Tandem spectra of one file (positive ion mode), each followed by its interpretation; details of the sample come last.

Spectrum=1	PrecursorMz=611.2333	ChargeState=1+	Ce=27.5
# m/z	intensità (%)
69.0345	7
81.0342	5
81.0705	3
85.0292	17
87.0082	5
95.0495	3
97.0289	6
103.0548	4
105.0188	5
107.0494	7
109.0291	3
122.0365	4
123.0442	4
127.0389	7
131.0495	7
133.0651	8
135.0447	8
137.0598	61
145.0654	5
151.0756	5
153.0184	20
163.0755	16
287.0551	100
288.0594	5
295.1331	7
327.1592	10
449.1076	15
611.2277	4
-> Ion C29H39O14+, likely [M+H]+ of C29H38O14; structure open. Confidence 0.94.
Assigned peaks: m/z 69.0345 C4H5O+; m/z 81.0342 C5H5O+; m/z 85.0292 C4H5O2+; m/z 87.0082 C3H3O3+; m/z 97.0289 C5H5O2+; m/z 103.0548 C8H7+; m/z 105.0188 C3H5O4+; m/z 107.0494 C7H7O+; m/z 123.0442 C7H7O2+; m/z 127.0389 C6H7O3+; m/z 131.0495 C9H7O+; m/z 133.0651 C9H9O+; m/z 135.0447 C8H7O2+; m/z 137.0598 C8H9O2+; m/z 145.0654 C10H9O+; m/z 151.0756 C9H11O2+; m/z 153.0184 C7H5O4+; m/z 163.0755 C10H11O2+; m/z 287.0551 C15H11O6+; m/z 295.1331 C19H19O3+; m/z 327.1592 C20H23O4+; m/z 449.1076 C21H21O11+; m/z 611.2277 C29H39O14+ precursor

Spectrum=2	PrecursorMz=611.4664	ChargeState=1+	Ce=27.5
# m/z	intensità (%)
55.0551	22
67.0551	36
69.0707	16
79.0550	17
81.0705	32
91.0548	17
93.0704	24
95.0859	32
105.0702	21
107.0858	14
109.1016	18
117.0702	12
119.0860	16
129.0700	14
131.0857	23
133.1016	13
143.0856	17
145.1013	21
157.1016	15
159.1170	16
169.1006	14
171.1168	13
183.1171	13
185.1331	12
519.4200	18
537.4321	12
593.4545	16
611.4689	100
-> Composition C39H63O5+; not identified further. Confidence 0.99.
Assigned peaks: m/z 55.0551 C4H7+; m/z 67.0551 C5H7+; m/z 69.0707 C5H9+; m/z 79.0550 C6H7+; m/z 81.0705 C6H9+; m/z 91.0548 C7H7+; m/z 93.0704 C7H9+; m/z 95.0859 C7H11+; m/z 105.0702 C8H9+; m/z 107.0858 C8H11+; m/z 109.1016 C8H13+; m/z 117.0702 C9H9+; m/z 119.0860 C9H11+; m/z 129.0700 C10H9+; m/z 131.0857 C10H11+; m/z 133.1016 C10H13+; m/z 143.0856 C11H11+; m/z 145.1013 C11H13+; m/z 157.1016 C12H13+; m/z 159.1170 C12H15+; m/z 169.1006 C13H13+; m/z 171.1168 C13H15+; m/z 183.1171 C14H15+; m/z 185.1331 C14H17+; m/z 519.4200 C36H55O2+; m/z 537.4321 C36H57O3+; m/z 611.4689 C39H63O5+ precursor

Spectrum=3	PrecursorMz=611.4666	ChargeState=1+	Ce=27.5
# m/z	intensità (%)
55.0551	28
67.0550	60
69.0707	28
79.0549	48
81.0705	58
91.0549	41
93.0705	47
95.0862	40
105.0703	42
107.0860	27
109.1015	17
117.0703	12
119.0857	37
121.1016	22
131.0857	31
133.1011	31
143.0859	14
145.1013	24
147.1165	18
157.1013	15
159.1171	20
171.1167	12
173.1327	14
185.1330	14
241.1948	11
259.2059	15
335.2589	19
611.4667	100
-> Composition C39H63O5+; not identified further. Confidence 0.99.
Assigned peaks: m/z 55.0551 C4H7+; m/z 67.0550 C5H7+; m/z 69.0707 C5H9+; m/z 79.0549 C6H7+; m/z 81.0705 C6H9+; m/z 91.0549 C7H7+; m/z 93.0705 C7H9+; m/z 95.0862 C7H11+; m/z 105.0703 C8H9+; m/z 107.0860 C8H11+; m/z 109.1015 C8H13+; m/z 117.0703 C9H9+; m/z 119.0857 C9H11+; m/z 121.1016 C9H13+; m/z 131.0857 C10H11+; m/z 133.1011 C10H13+; m/z 143.0859 C11H11+; m/z 145.1013 C11H13+; m/z 147.1165 C11H15+; m/z 157.1013 C12H13+; m/z 159.1171 C12H15+; m/z 171.1167 C13H15+; m/z 173.1327 C13H17+; m/z 185.1330 C14H17+; m/z 241.1948 C18H25+; m/z 259.2059 C18H27O+; m/z 335.2589 C21H35O3+; m/z 611.4667 C39H63O5+ precursor

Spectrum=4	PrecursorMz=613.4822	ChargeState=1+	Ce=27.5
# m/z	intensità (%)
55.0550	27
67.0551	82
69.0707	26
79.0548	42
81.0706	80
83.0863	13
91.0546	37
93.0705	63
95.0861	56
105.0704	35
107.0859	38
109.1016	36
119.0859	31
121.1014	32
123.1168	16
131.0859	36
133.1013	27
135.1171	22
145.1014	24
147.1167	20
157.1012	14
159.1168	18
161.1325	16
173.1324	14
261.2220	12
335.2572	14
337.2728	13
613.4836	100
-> Ion C39H65O5+, likely [M+H]+ of C39H64O5; structure open. Likely class: Glycerolipids. Confidence 0.97.
Assigned peaks: m/z 55.0550 C4H7+; m/z 67.0551 C5H7+; m/z 69.0707 C5H9+; m/z 79.0548 C6H7+; m/z 81.0706 C6H9+; m/z 83.0863 C6H11+; m/z 91.0546 C7H7+; m/z 93.0705 C7H9+; m/z 95.0861 C7H11+; m/z 105.0704 C8H9+; m/z 107.0859 C8H11+; m/z 109.1016 C8H13+; m/z 119.0859 C9H11+; m/z 121.1014 C9H13+; m/z 123.1168 C9H15+; m/z 131.0859 C10H11+; m/z 133.1013 C10H13+; m/z 135.1171 C10H15+; m/z 145.1014 C11H13+; m/z 147.1167 C11H15+; m/z 157.1012 C12H13+; m/z 159.1168 C12H15+; m/z 161.1325 C12H17+; m/z 173.1324 C13H17+; m/z 261.2220 C18H29O+; m/z 613.4836 C39H65O5+ precursor

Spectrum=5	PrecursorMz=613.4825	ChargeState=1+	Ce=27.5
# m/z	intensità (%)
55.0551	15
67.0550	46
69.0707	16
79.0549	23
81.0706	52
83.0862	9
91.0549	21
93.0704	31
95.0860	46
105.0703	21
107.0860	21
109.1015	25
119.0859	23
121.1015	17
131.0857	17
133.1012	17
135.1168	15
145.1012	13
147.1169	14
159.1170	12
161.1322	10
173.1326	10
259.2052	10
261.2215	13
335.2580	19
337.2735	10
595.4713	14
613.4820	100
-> Ion C39H65O5+, likely [M+H]+ of C39H64O5; structure open. Likely class: Glycerolipids. Confidence 0.98.
Assigned peaks: m/z 55.0551 C4H7+; m/z 67.0550 C5H7+; m/z 69.0707 C5H9+; m/z 79.0549 C6H7+; m/z 81.0706 C6H9+; m/z 83.0862 C6H11+; m/z 91.0549 C7H7+; m/z 93.0704 C7H9+; m/z 95.0860 C7H11+; m/z 105.0703 C8H9+; m/z 107.0860 C8H11+; m/z 109.1015 C8H13+; m/z 119.0859 C9H11+; m/z 121.1015 C9H13+; m/z 131.0857 C10H11+; m/z 133.1012 C10H13+; m/z 135.1168 C10H15+; m/z 145.1012 C11H13+; m/z 147.1169 C11H15+; m/z 159.1170 C12H15+; m/z 161.1322 C12H17+; m/z 173.1326 C13H17+; m/z 259.2052 C18H27O+; m/z 261.2215 C18H29O+; m/z 335.2580 C21H35O3+; m/z 337.2735 C21H37O3+; m/z 613.4820 C39H65O5+ precursor

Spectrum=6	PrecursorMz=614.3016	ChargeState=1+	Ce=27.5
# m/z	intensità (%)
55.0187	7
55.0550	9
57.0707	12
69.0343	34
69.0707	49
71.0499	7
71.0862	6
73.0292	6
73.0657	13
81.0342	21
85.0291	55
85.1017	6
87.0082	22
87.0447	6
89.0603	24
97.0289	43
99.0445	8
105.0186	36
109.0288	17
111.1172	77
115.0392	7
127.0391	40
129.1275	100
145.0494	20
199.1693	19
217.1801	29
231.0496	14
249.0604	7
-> Ion C26H48NO15+, likely [M+NH4]+ of C26H44O15; structure open. Confidence 0.98.
Assigned peaks: m/z 55.0187 C3H3O+; m/z 55.0550 C4H7+; m/z 57.0707 C4H9+; m/z 69.0343 C4H5O+; m/z 69.0707 C5H9+; m/z 71.0499 C4H7O+; m/z 71.0862 C5H11+; m/z 73.0292 C3H5O2+; m/z 73.0657 C4H9O+; m/z 81.0342 C5H5O+; m/z 85.0291 C4H5O2+; m/z 85.1017 C6H13+; m/z 87.0082 C3H3O3+; m/z 87.0447 C4H7O2+; m/z 89.0603 C4H9O2+; m/z 97.0289 C5H5O2+; m/z 99.0445 C5H7O2+; m/z 105.0186 C3H5O4+; m/z 109.0288 C6H5O2+; m/z 111.1172 C8H15+; m/z 115.0392 C5H7O3+; m/z 127.0391 C6H7O3+; m/z 129.1275 C8H17O+; m/z 145.0494 C6H9O4+; m/z 199.1693 C12H23O2+; m/z 217.1801 C12H25O3+; m/z 231.0496 C9H11O7+; m/z 249.0604 C9H13O8+

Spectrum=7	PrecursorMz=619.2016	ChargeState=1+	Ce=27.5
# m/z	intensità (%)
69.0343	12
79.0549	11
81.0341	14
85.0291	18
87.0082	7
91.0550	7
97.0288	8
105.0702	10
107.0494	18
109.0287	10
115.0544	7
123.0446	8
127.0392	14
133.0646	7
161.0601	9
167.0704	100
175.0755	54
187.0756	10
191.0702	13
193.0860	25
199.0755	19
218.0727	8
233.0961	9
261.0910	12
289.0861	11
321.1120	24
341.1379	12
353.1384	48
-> Composition C30H35O14+; not identified further. Likely class: 2-arylbenzofuran flavonoids. Confidence 0.94.
Assigned peaks: m/z 69.0343 C4H5O+; m/z 79.0549 C6H7+; m/z 81.0341 C5H5O+; m/z 85.0291 C4H5O2+; m/z 87.0082 C3H3O3+; m/z 91.0550 C7H7+; m/z 97.0288 C5H5O2+; m/z 105.0702 C8H9+; m/z 107.0494 C7H7O+; m/z 109.0287 C6H5O2+; m/z 115.0544 C9H7+; m/z 123.0446 C7H7O2+; m/z 127.0392 C6H7O3+; m/z 133.0646 C9H9O+; m/z 161.0601 C10H9O2+; m/z 167.0704 C9H11O3+; m/z 175.0755 C11H11O2+; m/z 187.0756 C12H11O2+; m/z 191.0702 C11H11O3+; m/z 193.0860 C11H13O3+; m/z 199.0755 C13H11O2+; m/z 233.0961 C17H13O+; m/z 261.0910 C18H13O2+; m/z 289.0861 C19H13O3+; m/z 321.1120 C20H17O4+; m/z 353.1384 C21H21O5+

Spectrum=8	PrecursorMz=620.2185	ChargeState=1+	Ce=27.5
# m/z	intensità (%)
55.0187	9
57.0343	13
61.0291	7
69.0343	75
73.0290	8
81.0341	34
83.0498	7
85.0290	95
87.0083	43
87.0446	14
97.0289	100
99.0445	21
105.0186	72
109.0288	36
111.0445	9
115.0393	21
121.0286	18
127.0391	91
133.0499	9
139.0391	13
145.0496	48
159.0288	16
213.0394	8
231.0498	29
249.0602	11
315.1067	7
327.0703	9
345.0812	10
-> Ion C26H38NO16+, likely [M+NH4]+ of C26H34O16; structure open. Confidence 0.97.
Assigned peaks: m/z 55.0187 C3H3O+; m/z 57.0343 C3H5O+; m/z 61.0291 C2H5O2+; m/z 69.0343 C4H5O+; m/z 73.0290 C3H5O2+; m/z 81.0341 C5H5O+; m/z 83.0498 C5H7O+; m/z 85.0290 C4H5O2+; m/z 87.0083 C3H3O3+; m/z 87.0446 C4H7O2+; m/z 97.0289 C5H5O2+; m/z 99.0445 C5H7O2+; m/z 105.0186 C3H5O4+; m/z 109.0288 C6H5O2+; m/z 111.0445 C6H7O2+; m/z 115.0393 C5H7O3+; m/z 121.0286 C7H5O2+; m/z 127.0391 C6H7O3+; m/z 133.0499 C5H9O4+; m/z 139.0391 C7H7O3+; m/z 145.0496 C6H9O4+; m/z 159.0288 C6H7O5+; m/z 213.0394 C9H9O6+; m/z 231.0498 C9H11O7+; m/z 249.0602 C9H13O8+

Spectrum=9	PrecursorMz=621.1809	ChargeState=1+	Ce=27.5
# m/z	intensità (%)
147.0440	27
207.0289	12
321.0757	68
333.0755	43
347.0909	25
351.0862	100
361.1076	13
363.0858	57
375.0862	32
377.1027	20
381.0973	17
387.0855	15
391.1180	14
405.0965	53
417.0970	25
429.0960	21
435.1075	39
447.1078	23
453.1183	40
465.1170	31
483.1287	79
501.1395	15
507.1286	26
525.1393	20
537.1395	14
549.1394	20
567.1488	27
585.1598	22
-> Ion C29H33O15+, likely [M+H]+ of C29H32O15; structure open. Confidence 0.96.
Assigned peaks: m/z 147.0440 C9H7O2+; m/z 207.0289 C10H7O5+; m/z 321.0757 C19H13O5+; m/z 333.0755 C20H13O5+; m/z 351.0862 C20H15O6+; m/z 361.1076 C22H17O5+; m/z 377.1027 C22H17O6+; m/z 381.0973 C21H17O7+; m/z 391.1180 C23H19O6+; m/z 453.1183 C24H21O9+; m/z 483.1287 C25H23O10+; m/z 501.1395 C25H25O11+; m/z 507.1286 C27H23O10+; m/z 525.1393 C27H25O11+; m/z 537.1395 C28H25O11+; m/z 549.1394 C29H25O11+; m/z 585.1598 C29H29O13+

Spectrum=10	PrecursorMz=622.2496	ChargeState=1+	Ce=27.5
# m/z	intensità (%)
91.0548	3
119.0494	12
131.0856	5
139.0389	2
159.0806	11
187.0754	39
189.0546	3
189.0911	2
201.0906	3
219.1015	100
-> Ion C30H40NO13+, likely [M+NH4]+ of C30H36O13; structure open. Confidence 0.97.
Assigned peaks: m/z 119.0494 C8H7O+; m/z 131.0856 C10H11+; m/z 159.0806 C11H11O+; m/z 187.0754 C12H11O2+; m/z 219.1015 C13H15O3+

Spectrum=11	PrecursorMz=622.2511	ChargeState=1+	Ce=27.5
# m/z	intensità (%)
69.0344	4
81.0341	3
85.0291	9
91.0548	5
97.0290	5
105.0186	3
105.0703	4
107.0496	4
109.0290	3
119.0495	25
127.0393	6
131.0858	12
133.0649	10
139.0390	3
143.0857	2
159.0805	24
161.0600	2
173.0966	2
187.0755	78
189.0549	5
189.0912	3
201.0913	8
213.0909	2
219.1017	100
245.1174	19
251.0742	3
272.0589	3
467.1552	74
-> Ion C30H40NO13+, likely [M+NH4]+ of C30H36O13; structure open. Confidence 0.96.
Assigned peaks: m/z 69.0344 C4H5O+; m/z 85.0291 C4H5O2+; m/z 91.0548 C7H7+; m/z 97.0290 C5H5O2+; m/z 105.0703 C8H9+; m/z 107.0496 C7H7O+; m/z 119.0495 C8H7O+; m/z 127.0393 C6H7O3+; m/z 131.0858 C10H11+; m/z 133.0649 C9H9O+; m/z 159.0805 C11H11O+; m/z 187.0755 C12H11O2+; m/z 189.0549 C11H9O3+; m/z 201.0913 C13H13O2+; m/z 219.1017 C13H15O3+; m/z 245.1174 C15H17O3+; m/z 467.1552 C22H27O11+

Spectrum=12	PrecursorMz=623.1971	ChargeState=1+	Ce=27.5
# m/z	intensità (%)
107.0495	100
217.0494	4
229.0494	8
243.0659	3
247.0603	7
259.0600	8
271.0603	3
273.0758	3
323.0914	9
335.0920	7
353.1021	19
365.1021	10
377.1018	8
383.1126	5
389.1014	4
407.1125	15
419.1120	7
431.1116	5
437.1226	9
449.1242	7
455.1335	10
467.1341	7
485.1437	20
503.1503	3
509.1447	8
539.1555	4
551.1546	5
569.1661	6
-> Ion C29H35O15+, likely [M+H]+ of C29H34O15; structure open. Confidence 0.98.
Assigned peaks: m/z 107.0495 C7H7O+; m/z 229.0494 C13H9O4+; m/z 247.0603 C13H11O5+; m/z 259.0600 C14H11O5+; m/z 323.0914 C19H15O5+; m/z 335.0920 C20H15O5+; m/z 353.1021 C20H17O6+; m/z 365.1021 C21H17O6+; m/z 383.1126 C21H19O7+; m/z 455.1335 C24H23O9+; m/z 485.1437 C25H25O10+; m/z 509.1447 C27H25O10+; m/z 539.1555 C28H27O11+; m/z 551.1546 C29H27O11+; m/z 569.1661 C29H29O12+

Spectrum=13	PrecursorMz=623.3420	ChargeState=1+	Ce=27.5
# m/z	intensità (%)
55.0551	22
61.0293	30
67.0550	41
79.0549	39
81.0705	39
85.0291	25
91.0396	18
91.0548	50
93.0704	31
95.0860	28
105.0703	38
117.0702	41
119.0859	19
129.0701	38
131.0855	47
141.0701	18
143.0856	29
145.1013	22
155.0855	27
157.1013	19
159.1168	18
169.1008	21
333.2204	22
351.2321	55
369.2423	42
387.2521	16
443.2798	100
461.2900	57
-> Composition C33H51O11+; not identified further. Confidence 0.97.
Assigned peaks: m/z 55.0551 C4H7+; m/z 61.0293 C2H5O2+; m/z 67.0550 C5H7+; m/z 79.0549 C6H7+; m/z 81.0705 C6H9+; m/z 85.0291 C4H5O2+; m/z 91.0396 C3H7O3+; m/z 91.0548 C7H7+; m/z 93.0704 C7H9+; m/z 95.0860 C7H11+; m/z 105.0703 C8H9+; m/z 117.0702 C9H9+; m/z 119.0859 C9H11+; m/z 129.0701 C10H9+; m/z 131.0855 C10H11+; m/z 141.0701 C11H9+; m/z 143.0856 C11H11+; m/z 145.1013 C11H13+; m/z 155.0855 C12H11+; m/z 157.1013 C12H13+; m/z 159.1168 C12H15+; m/z 169.1008 C13H13+; m/z 351.2321 C24H31O2+; m/z 369.2423 C24H33O3+; m/z 443.2798 C27H39O5+; m/z 461.2900 C27H41O6+

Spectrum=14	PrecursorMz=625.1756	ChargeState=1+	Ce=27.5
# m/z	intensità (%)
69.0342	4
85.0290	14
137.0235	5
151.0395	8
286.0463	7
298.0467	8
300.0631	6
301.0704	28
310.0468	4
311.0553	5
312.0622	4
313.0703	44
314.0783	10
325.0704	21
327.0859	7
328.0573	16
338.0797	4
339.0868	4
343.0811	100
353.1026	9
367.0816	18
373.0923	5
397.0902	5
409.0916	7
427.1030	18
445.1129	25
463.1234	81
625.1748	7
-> Composition C28H33O16+; not identified further. Confidence 1.00.
Assigned peaks: m/z 85.0290 C4H5O2+; m/z 137.0235 C7H5O3+; m/z 151.0395 C8H7O3+; m/z 301.0704 C16H13O6+; m/z 311.0553 C17H11O6+; m/z 313.0703 C17H13O6+; m/z 314.0783 C17H14O6+•; m/z 325.0704 C18H13O6+; m/z 339.0868 C19H15O6+; m/z 343.0811 C18H15O7+; m/z 353.1026 C20H17O6+; m/z 367.0816 C20H15O7+; m/z 373.0923 C19H17O8+; m/z 427.1030 C22H19O9+; m/z 445.1129 C22H21O10+; m/z 463.1234 C22H23O11+; m/z 625.1748 C28H33O16+ precursor

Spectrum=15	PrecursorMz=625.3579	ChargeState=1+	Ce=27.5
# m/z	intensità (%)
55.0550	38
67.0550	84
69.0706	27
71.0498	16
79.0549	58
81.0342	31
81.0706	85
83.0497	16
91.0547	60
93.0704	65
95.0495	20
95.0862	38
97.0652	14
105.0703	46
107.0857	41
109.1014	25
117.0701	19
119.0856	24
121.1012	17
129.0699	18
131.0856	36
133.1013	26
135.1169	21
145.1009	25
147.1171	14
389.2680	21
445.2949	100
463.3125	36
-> Composition C33H53O11+; not identified further. Confidence 0.99.
Assigned peaks: m/z 55.0550 C4H7+; m/z 67.0550 C5H7+; m/z 69.0706 C5H9+; m/z 71.0498 C4H7O+; m/z 79.0549 C6H7+; m/z 81.0342 C5H5O+; m/z 81.0706 C6H9+; m/z 83.0497 C5H7O+; m/z 91.0547 C7H7+; m/z 93.0704 C7H9+; m/z 95.0495 C6H7O+; m/z 95.0862 C7H11+; m/z 97.0652 C6H9O+; m/z 105.0703 C8H9+; m/z 107.0857 C8H11+; m/z 109.1014 C8H13+; m/z 117.0701 C9H9+; m/z 119.0856 C9H11+; m/z 121.1012 C9H13+; m/z 129.0699 C10H9+; m/z 131.0856 C10H11+; m/z 133.1013 C10H13+; m/z 135.1169 C10H15+; m/z 145.1009 C11H13+; m/z 147.1171 C11H15+; m/z 445.2949 C27H41O5+

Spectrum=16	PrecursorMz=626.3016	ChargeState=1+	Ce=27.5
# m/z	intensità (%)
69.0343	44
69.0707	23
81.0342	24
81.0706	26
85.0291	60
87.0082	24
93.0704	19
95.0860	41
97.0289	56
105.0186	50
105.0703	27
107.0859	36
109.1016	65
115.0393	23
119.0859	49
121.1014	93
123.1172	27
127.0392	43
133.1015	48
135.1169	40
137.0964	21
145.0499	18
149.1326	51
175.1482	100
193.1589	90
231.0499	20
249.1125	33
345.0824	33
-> Ion C27H48NO15+, likely [M+NH4]+ of C27H44O15; structure open. Confidence 0.99.
Assigned peaks: m/z 69.0343 C4H5O+; m/z 69.0707 C5H9+; m/z 81.0342 C5H5O+; m/z 81.0706 C6H9+; m/z 85.0291 C4H5O2+; m/z 87.0082 C3H3O3+; m/z 93.0704 C7H9+; m/z 95.0860 C7H11+; m/z 97.0289 C5H5O2+; m/z 105.0186 C3H5O4+; m/z 105.0703 C8H9+; m/z 107.0859 C8H11+; m/z 109.1016 C8H13+; m/z 115.0393 C5H7O3+; m/z 119.0859 C9H11+; m/z 121.1014 C9H13+; m/z 123.1172 C9H15+; m/z 127.0392 C6H7O3+; m/z 133.1015 C10H13+; m/z 135.1169 C10H15+; m/z 137.0964 C9H13O+; m/z 145.0499 C6H9O4+; m/z 149.1326 C11H17+; m/z 175.1482 C13H19+; m/z 193.1589 C13H21O+; m/z 231.0499 C9H11O7+; m/z 249.1125 C14H17O4+

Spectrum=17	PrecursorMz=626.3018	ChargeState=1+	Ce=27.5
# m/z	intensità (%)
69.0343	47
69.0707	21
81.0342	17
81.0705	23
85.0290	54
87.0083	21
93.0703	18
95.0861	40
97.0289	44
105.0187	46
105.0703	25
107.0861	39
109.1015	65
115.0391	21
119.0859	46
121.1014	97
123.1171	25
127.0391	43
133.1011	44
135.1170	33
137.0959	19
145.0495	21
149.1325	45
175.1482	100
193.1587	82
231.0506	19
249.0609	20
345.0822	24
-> Ion C27H48NO15+, likely [M+NH4]+ of C27H44O15; structure open. Confidence 0.99.
Assigned peaks: m/z 69.0343 C4H5O+; m/z 69.0707 C5H9+; m/z 81.0342 C5H5O+; m/z 81.0705 C6H9+; m/z 85.0290 C4H5O2+; m/z 87.0083 C3H3O3+; m/z 93.0703 C7H9+; m/z 95.0861 C7H11+; m/z 97.0289 C5H5O2+; m/z 105.0187 C3H5O4+; m/z 105.0703 C8H9+; m/z 107.0861 C8H11+; m/z 109.1015 C8H13+; m/z 115.0391 C5H7O3+; m/z 119.0859 C9H11+; m/z 121.1014 C9H13+; m/z 123.1171 C9H15+; m/z 127.0391 C6H7O3+; m/z 133.1011 C10H13+; m/z 135.1170 C10H15+; m/z 137.0959 C9H13O+; m/z 145.0495 C6H9O4+; m/z 149.1325 C11H17+; m/z 175.1482 C13H19+; m/z 193.1587 C13H21O+; m/z 231.0506 C9H11O7+; m/z 249.0609 C9H13O8+

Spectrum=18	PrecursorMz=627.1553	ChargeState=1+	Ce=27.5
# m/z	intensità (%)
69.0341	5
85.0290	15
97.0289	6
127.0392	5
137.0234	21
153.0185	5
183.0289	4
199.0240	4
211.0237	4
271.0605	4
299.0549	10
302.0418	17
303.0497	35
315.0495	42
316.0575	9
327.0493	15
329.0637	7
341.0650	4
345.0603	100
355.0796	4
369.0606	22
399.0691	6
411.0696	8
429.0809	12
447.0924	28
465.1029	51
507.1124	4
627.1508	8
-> Ion C27H31O17+, likely [M+H]+ of C27H30O17; structure open. Likely class: Flavonoids. Confidence 0.94.
Assigned peaks: m/z 69.0341 C4H5O+; m/z 85.0290 C4H5O2+; m/z 97.0289 C5H5O2+; m/z 127.0392 C6H7O3+; m/z 137.0234 C7H5O3+; m/z 153.0185 C7H5O4+; m/z 199.0240 C8H7O6+; m/z 211.0237 C9H7O6+; m/z 299.0549 C16H11O6+; m/z 302.0418 C15H10O7+•; m/z 303.0497 C15H11O7+; m/z 345.0603 C17H13O8+; m/z 369.0606 C19H13O8+; m/z 447.0924 C21H19O11+; m/z 465.1029 C21H21O12+; m/z 627.1508 C27H31O17+ precursor

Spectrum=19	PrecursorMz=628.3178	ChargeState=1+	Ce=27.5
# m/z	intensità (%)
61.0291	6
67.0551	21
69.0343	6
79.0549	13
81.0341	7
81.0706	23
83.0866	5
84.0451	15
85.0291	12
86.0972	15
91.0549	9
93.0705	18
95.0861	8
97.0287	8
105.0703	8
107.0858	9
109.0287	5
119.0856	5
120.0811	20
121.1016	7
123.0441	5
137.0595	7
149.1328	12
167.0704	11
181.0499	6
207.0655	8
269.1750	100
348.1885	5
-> Ion C27H50NO15+, likely [M+NH4]+ of C27H46O15; structure open. Confidence 0.93.
Assigned peaks: m/z 61.0291 C2H5O2+; m/z 67.0551 C5H7+; m/z 69.0343 C4H5O+; m/z 79.0549 C6H7+; m/z 81.0341 C5H5O+; m/z 81.0706 C6H9+; m/z 83.0866 C6H11+; m/z 85.0291 C4H5O2+; m/z 91.0549 C7H7+; m/z 93.0705 C7H9+; m/z 95.0861 C7H11+; m/z 97.0287 C5H5O2+; m/z 105.0703 C8H9+; m/z 107.0858 C8H11+; m/z 109.0287 C6H5O2+; m/z 119.0856 C9H11+; m/z 121.1016 C9H13+; m/z 123.0441 C7H7O2+; m/z 137.0595 C8H9O2+; m/z 149.1328 C11H17+; m/z 167.0704 C9H11O3+; m/z 181.0499 C9H9O4+; m/z 207.0655 C11H11O4+; m/z 269.1750 C15H25O4+

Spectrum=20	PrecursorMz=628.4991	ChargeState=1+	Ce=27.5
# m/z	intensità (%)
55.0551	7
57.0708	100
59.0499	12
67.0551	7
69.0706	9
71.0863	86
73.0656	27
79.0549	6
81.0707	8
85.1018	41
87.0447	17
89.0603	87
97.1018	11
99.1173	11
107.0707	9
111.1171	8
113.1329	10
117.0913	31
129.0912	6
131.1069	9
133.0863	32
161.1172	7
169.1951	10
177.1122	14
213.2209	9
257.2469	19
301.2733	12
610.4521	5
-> Ion C32H70NO10+, likely [M+NH4]+ of C32H66O10; structure open. Likely class: Organooxygen compounds. Confidence 0.92.
Assigned peaks: m/z 55.0551 C4H7+; m/z 57.0708 C4H9+; m/z 59.0499 C3H7O+; m/z 67.0551 C5H7+; m/z 69.0706 C5H9+; m/z 71.0863 C5H11+; m/z 73.0656 C4H9O+; m/z 79.0549 C6H7+; m/z 81.0707 C6H9+; m/z 85.1018 C6H13+; m/z 87.0447 C4H7O2+; m/z 89.0603 C4H9O2+; m/z 97.1018 C7H13+; m/z 99.1173 C7H15+; m/z 107.0707 C4H11O3+; m/z 111.1171 C8H15+; m/z 113.1329 C8H17+; m/z 117.0913 C6H13O2+; m/z 129.0912 C7H13O2+; m/z 131.1069 C7H15O2+; m/z 133.0863 C6H13O3+; m/z 161.1172 C8H17O3+; m/z 169.1951 C12H25+; m/z 177.1122 C8H17O4+; m/z 213.2209 C14H29O+
Ranked candidates for C32H66O10 [M+NH4]+: 17% CCCCCCCCCCOCC(C)OCC(C)OCC(C)OCC(C)OCCOCCOCCOCCOCCO (in silico); 83% none of these

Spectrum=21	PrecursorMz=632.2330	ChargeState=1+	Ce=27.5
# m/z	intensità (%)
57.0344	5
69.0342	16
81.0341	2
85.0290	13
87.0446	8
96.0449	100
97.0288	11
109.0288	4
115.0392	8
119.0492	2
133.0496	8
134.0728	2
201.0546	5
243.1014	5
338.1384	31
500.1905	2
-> Composition C31H38NO13+; not identified further. Confidence 0.95.
Assigned peaks: m/z 57.0344 C3H5O+; m/z 69.0342 C4H5O+; m/z 85.0290 C4H5O2+; m/z 87.0446 C4H7O2+; m/z 96.0449 C5H6NO+; m/z 97.0288 C5H5O2+; m/z 115.0392 C5H7O3+; m/z 133.0496 C5H9O4+; m/z 201.0546 C12H9O3+; m/z 243.1014 C15H15O3+; m/z 338.1384 C20H20NO4+

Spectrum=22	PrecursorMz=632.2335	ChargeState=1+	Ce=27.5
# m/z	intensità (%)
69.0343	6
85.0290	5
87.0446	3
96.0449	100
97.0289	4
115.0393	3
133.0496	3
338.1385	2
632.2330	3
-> Composition C31H38NO13+; not identified further. Confidence 0.95.
Assigned peaks: m/z 69.0343 C4H5O+; m/z 85.0290 C4H5O2+; m/z 96.0449 C5H6NO+; m/z 97.0289 C5H5O2+; m/z 632.2330 C31H38NO13+ precursor

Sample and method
Organism listed for the study: Artocarpus heterophyllus
Acquired on: Q Exactive
Dataset: Reference metabolome of Artocarpus heterophyllus, several tissues, redundant spectra removed
